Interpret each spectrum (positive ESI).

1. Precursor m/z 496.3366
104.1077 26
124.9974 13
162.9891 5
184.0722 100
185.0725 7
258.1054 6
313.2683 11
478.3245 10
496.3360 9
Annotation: lysophosphatidylcholine; LPC 16:0; C24H50NO7P; [M+H]+. Observed at 7.8 min.
Assigned peaks: 104.1077 = C5H14NO+; 184.0722 = C5H15NO4P+; 478.3245 = C24H49NO6P+ loss of H2O; 496.3360 = C24H51NO7P+ precursor

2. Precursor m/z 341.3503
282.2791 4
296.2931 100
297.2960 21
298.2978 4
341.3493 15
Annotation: Likely formula C21H44N2O ([M+H]+, ion C21H45N2O+). Class: Fatty Acyls. Estimated probability 0.96. Observed at 7.9 min.
Structure candidates for C21H44N2O [M+H]+, most likely first: N-[3-(dimethylamino)propyl]hexadecanamide, CCCCCCCCCCCCCCCC(=O)NCCCN(C)C 46%; N-[2-(dimethylamino)ethyl]heptadecanamide, CCCCCCCCCCCCCCCCC(=O)NCCN(C)C 5%; other 49%
Assigned peaks: 296.2931 = C19H38NO+ loss of C2H7N; 341.3493 = C21H45N2O+ precursor

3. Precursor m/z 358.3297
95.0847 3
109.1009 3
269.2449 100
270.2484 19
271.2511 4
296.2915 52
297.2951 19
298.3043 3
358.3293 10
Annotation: Ion formula C21H44NO3+; adduct and structure open. Class: Fatty Acyls. Estimated probability 0.99. Observed at 7.9 min.
Assigned peaks: 269.2449 = C17H33O2+ loss of C4H11NO; 296.2915 = C19H38NO+ loss of C2H6O2; 358.3293 = C21H44NO3+ precursor

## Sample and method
Organism listed for the study: Homo sapiens
Acquired on: maXis
Material: child mattress dust
Health: no asthma
Dataset: Mattress Dust
